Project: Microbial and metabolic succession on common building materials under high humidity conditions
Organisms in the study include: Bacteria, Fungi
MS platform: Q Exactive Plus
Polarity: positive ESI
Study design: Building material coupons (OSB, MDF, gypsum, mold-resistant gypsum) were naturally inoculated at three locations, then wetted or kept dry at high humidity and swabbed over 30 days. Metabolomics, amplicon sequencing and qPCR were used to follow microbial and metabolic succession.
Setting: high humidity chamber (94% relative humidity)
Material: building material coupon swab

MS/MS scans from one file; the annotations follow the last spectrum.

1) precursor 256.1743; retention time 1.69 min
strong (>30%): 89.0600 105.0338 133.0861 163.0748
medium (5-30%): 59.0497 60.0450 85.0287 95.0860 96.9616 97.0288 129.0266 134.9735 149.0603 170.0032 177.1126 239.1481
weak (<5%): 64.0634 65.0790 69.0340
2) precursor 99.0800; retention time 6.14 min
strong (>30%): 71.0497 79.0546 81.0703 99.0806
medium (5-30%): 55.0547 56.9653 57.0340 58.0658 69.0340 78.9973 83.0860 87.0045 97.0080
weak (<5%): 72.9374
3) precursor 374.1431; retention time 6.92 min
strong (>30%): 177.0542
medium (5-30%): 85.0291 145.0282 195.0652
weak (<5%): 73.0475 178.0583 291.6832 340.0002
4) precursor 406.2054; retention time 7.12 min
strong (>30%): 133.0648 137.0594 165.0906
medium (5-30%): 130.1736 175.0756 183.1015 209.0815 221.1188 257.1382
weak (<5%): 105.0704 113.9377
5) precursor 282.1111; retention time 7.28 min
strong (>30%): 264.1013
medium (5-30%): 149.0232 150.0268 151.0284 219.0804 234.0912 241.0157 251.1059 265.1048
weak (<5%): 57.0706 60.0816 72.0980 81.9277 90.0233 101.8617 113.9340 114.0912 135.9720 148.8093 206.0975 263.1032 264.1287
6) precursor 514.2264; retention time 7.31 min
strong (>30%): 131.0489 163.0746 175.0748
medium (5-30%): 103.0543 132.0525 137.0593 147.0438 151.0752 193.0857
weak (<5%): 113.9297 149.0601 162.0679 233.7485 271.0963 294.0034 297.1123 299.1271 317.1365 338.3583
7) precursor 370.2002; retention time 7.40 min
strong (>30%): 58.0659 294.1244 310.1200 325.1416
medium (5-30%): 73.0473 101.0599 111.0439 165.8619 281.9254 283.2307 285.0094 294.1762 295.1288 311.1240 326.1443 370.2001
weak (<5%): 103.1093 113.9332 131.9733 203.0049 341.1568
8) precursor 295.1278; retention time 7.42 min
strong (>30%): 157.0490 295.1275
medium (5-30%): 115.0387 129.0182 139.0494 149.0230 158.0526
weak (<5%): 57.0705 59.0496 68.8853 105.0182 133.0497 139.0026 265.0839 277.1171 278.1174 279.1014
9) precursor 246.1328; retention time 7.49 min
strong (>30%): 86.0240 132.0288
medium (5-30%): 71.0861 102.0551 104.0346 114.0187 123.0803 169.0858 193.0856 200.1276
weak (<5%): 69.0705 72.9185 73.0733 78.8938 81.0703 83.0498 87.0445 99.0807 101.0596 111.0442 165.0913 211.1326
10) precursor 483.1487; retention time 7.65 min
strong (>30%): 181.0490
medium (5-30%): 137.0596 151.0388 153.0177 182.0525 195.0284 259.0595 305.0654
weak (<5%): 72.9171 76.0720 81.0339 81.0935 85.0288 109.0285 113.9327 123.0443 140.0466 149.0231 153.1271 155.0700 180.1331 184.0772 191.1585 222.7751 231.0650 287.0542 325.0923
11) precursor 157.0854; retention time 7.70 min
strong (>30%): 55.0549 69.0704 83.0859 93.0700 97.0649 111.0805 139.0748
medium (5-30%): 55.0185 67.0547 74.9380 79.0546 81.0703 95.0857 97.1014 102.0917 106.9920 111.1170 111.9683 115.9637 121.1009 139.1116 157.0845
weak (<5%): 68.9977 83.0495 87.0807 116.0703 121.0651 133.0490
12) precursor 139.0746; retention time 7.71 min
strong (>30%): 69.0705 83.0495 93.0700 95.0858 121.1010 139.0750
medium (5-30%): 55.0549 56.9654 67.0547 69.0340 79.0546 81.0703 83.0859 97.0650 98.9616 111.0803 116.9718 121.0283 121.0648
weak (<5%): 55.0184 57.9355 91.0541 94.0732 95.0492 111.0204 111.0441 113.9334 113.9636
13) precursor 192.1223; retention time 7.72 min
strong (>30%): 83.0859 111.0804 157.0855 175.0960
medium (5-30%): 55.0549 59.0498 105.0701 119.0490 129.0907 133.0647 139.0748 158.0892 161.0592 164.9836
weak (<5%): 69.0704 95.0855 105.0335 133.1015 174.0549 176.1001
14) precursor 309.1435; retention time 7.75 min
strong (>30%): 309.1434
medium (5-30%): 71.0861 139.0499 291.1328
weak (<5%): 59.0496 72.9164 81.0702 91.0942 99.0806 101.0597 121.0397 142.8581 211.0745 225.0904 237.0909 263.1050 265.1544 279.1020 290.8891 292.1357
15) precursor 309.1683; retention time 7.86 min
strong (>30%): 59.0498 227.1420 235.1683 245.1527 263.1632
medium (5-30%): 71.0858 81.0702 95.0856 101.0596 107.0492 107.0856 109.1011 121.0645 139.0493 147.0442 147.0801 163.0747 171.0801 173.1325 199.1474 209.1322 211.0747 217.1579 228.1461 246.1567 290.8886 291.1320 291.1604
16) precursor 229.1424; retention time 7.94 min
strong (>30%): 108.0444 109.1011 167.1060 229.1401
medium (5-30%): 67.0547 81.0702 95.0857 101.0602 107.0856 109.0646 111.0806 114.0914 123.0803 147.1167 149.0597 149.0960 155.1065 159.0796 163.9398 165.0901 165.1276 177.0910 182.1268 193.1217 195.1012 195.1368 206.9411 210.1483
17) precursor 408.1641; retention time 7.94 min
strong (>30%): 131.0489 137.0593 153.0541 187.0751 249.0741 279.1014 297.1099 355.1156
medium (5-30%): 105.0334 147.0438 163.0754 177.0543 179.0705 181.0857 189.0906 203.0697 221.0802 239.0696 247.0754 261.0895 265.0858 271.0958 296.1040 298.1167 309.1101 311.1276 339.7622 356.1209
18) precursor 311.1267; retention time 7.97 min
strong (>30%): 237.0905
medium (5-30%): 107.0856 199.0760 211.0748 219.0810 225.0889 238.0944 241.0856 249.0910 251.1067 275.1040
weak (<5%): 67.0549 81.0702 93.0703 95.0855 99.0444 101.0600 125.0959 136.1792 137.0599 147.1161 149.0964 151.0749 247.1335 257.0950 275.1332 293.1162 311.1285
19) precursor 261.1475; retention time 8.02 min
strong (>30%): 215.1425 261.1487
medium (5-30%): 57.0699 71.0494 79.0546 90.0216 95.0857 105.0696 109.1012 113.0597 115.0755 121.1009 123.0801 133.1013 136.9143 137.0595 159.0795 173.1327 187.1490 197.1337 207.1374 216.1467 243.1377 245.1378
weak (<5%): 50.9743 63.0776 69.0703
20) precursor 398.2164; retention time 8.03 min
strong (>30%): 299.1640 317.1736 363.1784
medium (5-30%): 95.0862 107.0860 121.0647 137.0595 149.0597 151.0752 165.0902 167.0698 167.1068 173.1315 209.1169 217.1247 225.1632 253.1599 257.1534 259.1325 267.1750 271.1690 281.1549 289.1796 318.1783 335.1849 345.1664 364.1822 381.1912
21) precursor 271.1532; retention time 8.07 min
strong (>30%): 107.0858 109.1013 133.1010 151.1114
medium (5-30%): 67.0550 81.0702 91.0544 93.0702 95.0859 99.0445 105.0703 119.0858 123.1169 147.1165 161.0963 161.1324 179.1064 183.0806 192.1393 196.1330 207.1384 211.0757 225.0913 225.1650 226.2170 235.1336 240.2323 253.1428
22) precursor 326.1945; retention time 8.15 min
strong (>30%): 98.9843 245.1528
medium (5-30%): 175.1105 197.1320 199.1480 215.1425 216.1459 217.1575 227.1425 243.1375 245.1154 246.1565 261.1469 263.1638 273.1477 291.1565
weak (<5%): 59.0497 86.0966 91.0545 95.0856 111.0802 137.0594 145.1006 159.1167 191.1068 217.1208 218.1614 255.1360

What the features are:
1 (256.1743): Likely formula C10H22O6 ([M+NH4]+, ion C10H26NO6+). Class: Organooxygen compounds.
Chance of each structure for C10H22O6 [M+NH4]+: pentaethylene glycol, OCCOCCOCCOCCOCCO, p=30%; not listed, p=70%
Peak assignments: m/z 59.0497 C3H7O+; m/z 69.0340 C4H5O+; m/z 85.0287 C4H5O2+; m/z 89.0600 C4H9O2+; m/z 95.0860 C7H11+; m/z 97.0288 C5H5O2+; m/z 105.0338 C7H5O+; m/z 133.0861 C6H13O3+; m/z 177.1126 C8H17O4+ (loss of C2H9NO2); m/z 239.1481 C10H23O6+ (loss of NH3)
2 (99.0800): Composition C6H11O+; not identified further.
Peak assignments: m/z 55.0547 C4H7+ (loss of C2H4O); m/z 57.0340 C3H5O+ (loss of C3H6); m/z 69.0340 C4H5O+ (loss of C2H6); m/z 71.0497 C4H7O+ (loss of C2H4); m/z 81.0703 C6H9+ (loss of H2O); m/z 99.0806 C6H11O+ (precursor)
3 (374.1431): Likely formula C16H20O9 ([M+NH4]+, ion C16H24NO9+). Class: Organooxygen compounds.
Chance of each structure for C16H20O9 [M+NH4]+: COc1cc(C=CC(=O)O)ccc1OC1OC(CO)C(O)C(O)C1O, p=45%; Feruloyl Hexoside, COc1cc(C=CC(=O)OC2OC(CO)C(O)C(O)C2O)ccc1O, p=12%; COc1ccc(C=CC(=O)O)cc1OC1OC(CO)C(O)C(O)C1O, p=4%; not listed, p=39%
Peak assignments: m/z 85.0291 C4H5O2+; m/z 145.0282 C9H5O2+; m/z 177.0542 C10H9O3+; m/z 195.0652 C10H11O4+
4 (406.2054): Likely formula C18H28O9 ([M+NH4]+, ion C18H32NO9+).
Chance of each structure for C18H28O9 [M+NH4]+: COc1cc(CCCO)ccc1OC(CO)COC1OCC(O)C(O)C1O, p=48%; not listed, p=52%
Peak assignments: m/z 105.0704 C8H9+; m/z 133.0648 C9H9O+; m/z 137.0594 C8H9O2+; m/z 165.0906 C10H13O2+; m/z 175.0756 C11H11O2+; m/z 183.1015 C10H15O3+; m/z 209.0815 C11H13O4+; m/z 257.1382 C13H21O5+
5 (282.1111): Likely formula C17H15NO3 ([M+H]+, ion C17H16NO3+).
Chance of each structure for C17H15NO3 [M+H]+: Noroliveroline, OC1c2ccccc2-c2c3c(cc4c2C1NCC4)OCO3, p=22%; ON1CCc2cc3c(c4c2C1Cc1ccccc1-4)OCO3 (in silico), p=7%; CC1(O)c2ccccc2C2NC(=O)OC2c2ccccc21, p=6%; OC(c1ccccc1)C1NC=Cc2cc3c(cc21)OCO3 (in silico), p=3%; not listed, p=62%
Peak assignments: m/z 149.0232 C8H5O3+; m/z 206.0975 C15H12N+ (loss of C2H4O3); m/z 219.0804 C16H11O+ (loss of CH5NO2); m/z 234.0912 C16H12NO+ (loss of CH4O2); m/z 264.1013 C17H14NO2+ (loss of H2O)
6 (514.2264): Likely formula C24H32O11 ([M+NH4]+, ion C24H36NO11+). Class: Lignan glycosides.
Peak assignments: m/z 103.0543 C8H7+; m/z 131.0489 C9H7O+; m/z 137.0593 C8H9O2+; m/z 147.0438 C9H7O2+; m/z 151.0752 C9H11O2+; m/z 163.0746 C10H11O2+; m/z 175.0748 C11H11O2+; m/z 193.0857 C11H13O3+
7 (370.2002): Composition C22H28NO4+; not identified further. Class: 6,6a-secoaporphines.
Chance of each structure: COc1cc2ccc3c(CCN(C)C)cc(OC)c(OC)c3c2cc1OC as [M+H]+, p=7%; N-Methylglaucine, COc1cc2c(cc1OC)-c1c(OC)c(OC)cc3c1C(C2)[N+](C)(C)CC3 as [M]+, p=6%; O,O'-Dimethylmagnoflorine, COc1ccc2c(c1OC)-c1c(OC)c(OC)cc3c1C(C2)[N+](C)(C)CC3 as [M]+, p=4%; not listed, p=83%
Peak assignments: m/z 58.0659 C3H8N+; m/z 101.0599 C5H9O2+; m/z 111.0439 C6H7O2+; m/z 294.1244 C19H18O3+•; m/z 310.1200 C19H18O4+•; m/z 325.1416 C20H21O4+ (loss of C2H7N); m/z 370.2001 C22H28NO4+ (precursor)
8 (295.1278): Formula C14H18N2O5 ([M+H]+), rings plus double bonds: 7. No structure assigned.
Peak assignments: m/z 57.0705 C4H9+; m/z 105.0182 C3H5O4+; m/z 115.0387 C5H7O3+; m/z 129.0182 C5H5O4+; m/z 133.0497 C5H9O4+; m/z 139.0494 C6H7N2O2+; m/z 149.0230 C8H5O3+; m/z 157.0490 C7H9O4+; m/z 277.1171 C14H17N2O4+ (loss of H2O); m/z 295.1275 C14H19N2O5+ (precursor)
9 (246.1328): Likely formula C11H19NO5 ([M+H]+, ion C11H20NO5+). Class: Carboxylic acids and derivatives.
Chance of each structure for C11H19NO5 [M+H]+: CCCCCC(=O)CC(NCC(=O)O)C(=O)O (in silico), p=11%; not listed, p=89%
Peak assignments: m/z 71.0861 C5H11+; m/z 86.0240 C3H4NO2+; m/z 87.0445 C4H7O2+; m/z 101.0596 C5H9O2+; m/z 102.0551 C4H8NO2+; m/z 104.0346 C3H6NO3+; m/z 111.0442 C6H7O2+; m/z 114.0187 C4H4NO3+; m/z 123.0803 C8H11O+; m/z 132.0288 C4H6NO4+; m/z 165.0913 C10H13O2+ (loss of CH7NO3); m/z 169.0858 C9H13O3+ (loss of C2H7NO2); m/z 193.0856 C11H13O3+ (loss of 2 H2O + NH3); m/z 200.1276 C10H18NO3+ (loss of CH2O2)
10 (483.1487): Likely formula C22H26O12 ([M+H]+, ion C22H27O12+). Class: Tannins.
Chance of each structure for C22H26O12 [M+H]+: 4-Hydroxy-2-methoxyphenol 1-O-(6-O-syringoyl)glucoside, COc1cc(O)ccc1OC1OC(COC(=O)c2cc(OC)c(O)c(OC)c2)C(O)C(O)C1O, p=10%; COc1cc(OC2OC(COC(=O)c3cc(OC)c(O)c(OC)c3)C(O)C(O)C2O)ccc1O, p=7%; not listed, p=83%
Peak assignments: m/z 81.0339 C5H5O+; m/z 137.0596 C8H9O2+; m/z 151.0388 C8H7O3+; m/z 153.0177 C7H5O4+; m/z 181.0490 C9H9O4+; m/z 195.0284 C9H7O5+; m/z 231.0650 C13H11O4+; m/z 259.0595 C14H11O5+; m/z 287.0542 C15H11O6+; m/z 305.0654 C15H13O7+
11 (157.0854): Composition C8H13O3+; not identified further.
Peak assignments: m/z 55.0185 C3H3O+; m/z 55.0549 C4H7+; m/z 67.0547 C5H7+ (loss of C3H6O3); m/z 68.9977 C3HO2+ (loss of C5H12O); m/z 69.0704 C5H9+ (loss of C3H4O3); m/z 79.0546 C6H7+ (loss of C2H6O3); m/z 81.0703 C6H9+ (loss of C2H4O3); m/z 83.0495 C5H7O+ (loss of C3H6O2); m/z 83.0859 C6H11+ (loss of C2H2O3); m/z 93.0700 C7H9+ (loss of CH2O2 + H2O); m/z 95.0857 C7H11+ (loss of CH2O3); m/z 97.0649 C6H9O+ (loss of C2H4O2); m/z 111.0805 C7H11O+ (loss of CH2O2); m/z 121.0651 C8H9O+ (loss of 2 H2O); m/z 139.0748 C8H11O2+ (loss of H2O); m/z 157.0845 C8H13O3+ (precursor)
12 (139.0746): Composition C8H11O2+; not identified further. Co-elutes with 11, which gives this ion as a fragment: possibly formed in the source.
Peak assignments: m/z 55.0184 C3H3O+ (loss of C5H8O); m/z 55.0549 C4H7+ (loss of C4H4O2); m/z 67.0547 C5H7+ (loss of C3H4O2); m/z 69.0340 C4H5O+ (loss of C4H6O); m/z 69.0705 C5H9+ (loss of C3H2O2); m/z 79.0546 C6H7+ (loss of C2H4O2); m/z 81.0703 C6H9+ (loss of C2H2O2); m/z 83.0495 C5H7O+ (loss of C3H4O); m/z 83.0859 C6H11+ (loss of C2O2); m/z 91.0541 C7H7+ (loss of CH4O2); m/z 93.0700 C7H9+ (loss of CH2O2); m/z 95.0492 C6H7O+ (loss of C2H4O); m/z 95.0858 C7H11+ (loss of CO2); m/z 97.0650 C6H9O+ (loss of C2H2O); m/z 111.0803 C7H11O+ (loss of CO); m/z 121.0648 C8H9O+ (loss of H2O); m/z 139.0750 C8H11O2+ (precursor)
13 (192.1223): Likely formula C8H14O4 ([M+NH4]+, ion C8H18NO4+).
Peak assignments: m/z 55.0549 C4H7+; m/z 59.0498 C3H7O+; m/z 69.0704 C5H9+; m/z 83.0859 C6H11+; m/z 111.0804 C7H11O+ (loss of CH7NO3); m/z 129.0907 C7H13O2+ (loss of CH5NO2); m/z 139.0748 C8H11O2+ (loss of 2 H2O + NH3); m/z 157.0855 C8H13O3+ (loss of H2O + NH3); m/z 175.0960 C8H15O4+ (loss of NH3)
14 (309.1435): Likely formula C15H20N2O5 ([M+H]+, ion C15H21N2O5+).
Peak assignments: m/z 59.0496 C3H7O+; m/z 71.0861 C5H11+; m/z 99.0806 C6H11O+; m/z 121.0397 C6H5N2O+; m/z 139.0499 C6H7N2O2+; m/z 211.0745 C14H11O2+ (loss of CH10N2O3); m/z 265.1544 C14H21N2O3+ (loss of CO2); m/z 291.1328 C15H19N2O4+ (loss of H2O); m/z 309.1434 C15H21N2O5+ (precursor)
15 (309.1683): Likely formula C17H24O5 ([M+H]+, ion C17H25O5+).
Peak assignments: m/z 59.0498 C3H7O+; m/z 71.0858 C5H11+; m/z 81.0702 C6H9+; m/z 95.0856 C7H11+; m/z 101.0596 C5H9O2+; m/z 107.0492 C7H7O+; m/z 107.0856 C8H11+; m/z 109.1011 C8H13+; m/z 121.0645 C8H9O+; m/z 147.0442 C9H7O2+; m/z 147.0801 C10H11O+; m/z 163.0747 C10H11O2+; m/z 173.1325 C13H17+; m/z 199.1474 C15H19+; m/z 209.1322 C16H17+; m/z 211.0747 C14H11O2+ (loss of C3H14O3); m/z 217.1579 C15H21O+ (loss of C2H4O4); m/z 227.1420 C16H19O+ (loss of CH6O4); m/z 235.1683 C15H23O2+ (loss of C2H2O3); m/z 245.1527 C16H21O2+ (loss of CH2O2 + H2O); m/z 263.1632 C16H23O3+ (loss of CH2O2); m/z 291.1604 C17H23O4+ (loss of H2O)
16 (229.1424): Likely formula C12H20O4 ([M+H]+, ion C12H21O4+).
Peak assignments: m/z 67.0547 C5H7+; m/z 81.0702 C6H9+; m/z 95.0857 C7H11+; m/z 101.0602 C5H9O2+; m/z 107.0856 C8H11+; m/z 109.0646 C7H9O+; m/z 109.1011 C8H13+; m/z 111.0806 C7H11O+; m/z 123.0803 C8H11O+; m/z 147.1167 C11H15+ (loss of CH6O4); m/z 149.0597 C9H9O2+ (loss of C3H12O2); m/z 149.0960 C10H13O+ (loss of C2H8O3); m/z 155.1065 C9H15O2+ (loss of C3H6O2); m/z 159.0796 C11H11O+ (loss of CH10O3); m/z 165.0901 C10H13O2+ (loss of C2H8O2); m/z 165.1276 C11H17O+ (loss of CH2O2 + H2O); m/z 167.1060 C10H15O2+ (loss of C2H6O2); m/z 177.0910 C11H13O2+ (loss of CH8O2); m/z 193.1217 C12H17O2+ (loss of 2 H2O); m/z 195.1012 C11H15O3+ (loss of CH6O)
17 (408.1641): Likely formula C20H22O8 ([M+NH4]+, ion C20H26NO8+).
Peak assignments: m/z 105.0334 C7H5O+; m/z 131.0489 C9H7O+; m/z 137.0593 C8H9O2+; m/z 147.0438 C9H7O2+; m/z 153.0541 C8H9O3+; m/z 163.0754 C10H11O2+; m/z 177.0543 C10H9O3+; m/z 179.0705 C10H11O3+; m/z 181.0857 C10H13O3+; m/z 187.0751 C12H11O2+; m/z 189.0906 C12H13O2+; m/z 203.0697 C12H11O3+; m/z 221.0802 C12H13O4+; m/z 247.0754 C17H11O2+; m/z 249.0741 C13H13O5+; m/z 261.0895 C18H13O2+; m/z 265.0858 C17H13O3+; m/z 271.0958 C16H15O4+; m/z 279.1014 C18H15O3+; m/z 309.1101 C19H17O4+ (loss of CH9NO4); m/z 311.1276 C19H19O4+ (loss of CH7NO4); m/z 355.1156 C20H19O6+ (loss of 2 H2O + NH3)
18 (311.1267): Composition C19H19O4+; not identified further.
Peak assignments: m/z 107.0856 C8H11+; m/z 199.0760 C13H11O2+; m/z 211.0748 C14H11O2+; m/z 219.0810 C16H11O+ (loss of C3H8O3); m/z 237.0905 C16H13O2+ (loss of C3H6O2); m/z 241.0856 C15H13O3+ (loss of C4H6O); m/z 249.0910 C17H13O2+ (loss of C2H6O2); m/z 251.1067 C17H15O2+ (loss of C2H4O2); m/z 311.1285 C19H19O4+ (precursor)
19 (261.1475): Composition C16H21O3+; not identified further.
Peak assignments: m/z 57.0699 C4H9+; m/z 69.0703 C5H9+; m/z 71.0494 C4H7O+; m/z 79.0546 C6H7+; m/z 95.0857 C7H11+; m/z 105.0696 C8H9+; m/z 109.1012 C8H13+; m/z 113.0597 C6H9O2+; m/z 115.0755 C6H11O2+; m/z 121.1009 C9H13+; m/z 123.0801 C8H11O+; m/z 133.1013 C10H13+; m/z 137.0595 C8H9O2+; m/z 159.0795 C11H11O+; m/z 173.1327 C13H17+ (loss of C3H4O3); m/z 187.1490 C14H19+ (loss of C2H2O3); m/z 207.1374 C13H19O2+ (loss of C3H2O); m/z 215.1425 C15H19O+ (loss of CH2O2); m/z 243.1377 C16H19O2+ (loss of H2O); m/z 261.1487 C16H21O3+ (precursor)
20 (398.2164): Likely formula C20H28O7 ([M+NH4]+, ion C20H32NO7+).
Peak assignments: m/z 95.0862 C7H11+; m/z 107.0860 C8H11+; m/z 121.0647 C8H9O+; m/z 137.0595 C8H9O2+; m/z 149.0597 C9H9O2+; m/z 151.0752 C9H11O2+; m/z 165.0902 C10H13O2+; m/z 167.0698 C9H11O3+; m/z 167.1068 C10H15O2+; m/z 173.1315 C13H17+; m/z 209.1169 C12H17O3+; m/z 225.1632 C17H21+; m/z 253.1599 C18H21O+; m/z 257.1534 C17H21O2+; m/z 267.1750 C19H23O+; m/z 271.1690 C18H23O2+; m/z 281.1549 C19H21O2+; m/z 289.1796 C18H25O3+; m/z 299.1640 C19H23O3+ (loss of CH9NO4); m/z 317.1736 C19H25O4+ (loss of CH7NO3); m/z 335.1849 C19H27O5+ (loss of CH5NO2); m/z 363.1784 C20H27O6+ (loss of H2O + NH3); m/z 381.1912 C20H29O7+ (loss of NH3)
21 (271.1532): Composition C14H23O5+; not identified further.
Peak assignments: m/z 67.0550 C5H7+; m/z 81.0702 C6H9+; m/z 91.0544 C7H7+; m/z 93.0702 C7H9+; m/z 95.0859 C7H11+; m/z 99.0445 C5H7O2+; m/z 105.0703 C8H9+; m/z 107.0858 C8H11+; m/z 109.1013 C8H13+; m/z 119.0858 C9H11+; m/z 123.1169 C9H15+; m/z 133.1010 C10H13+; m/z 147.1165 C11H15+; m/z 151.1114 C10H15O+; m/z 161.0963 C11H13O+; m/z 161.1324 C12H17+; m/z 179.1064 C11H15O2+ (loss of C3H8O3); m/z 183.0806 C13H11O+ (loss of CH12O4); m/z 207.1384 C13H19O2+ (loss of CH2O2 + H2O); m/z 235.1336 C14H19O3+ (loss of 2 H2O); m/z 253.1428 C14H21O4+ (loss of H2O)
22 (326.1945): Likely formula C17H24O5 ([M+NH4]+, ion C17H28NO5+).
Peak assignments: m/z 175.1105 C12H15O+; m/z 197.1320 C15H17+; m/z 199.1480 C15H19+; m/z 215.1425 C15H19O+; m/z 217.1575 C15H21O+; m/z 227.1425 C16H19O+ (loss of CH9NO4); m/z 243.1375 C16H19O2+ (loss of CH9NO3); m/z 245.1528 C16H21O2+ (loss of CH7NO3); m/z 261.1469 C16H21O3+ (loss of CH7NO2); m/z 263.1638 C16H23O3+ (loss of CH5NO2); m/z 273.1477 C17H21O3+ (loss of 2 H2O + NH3)
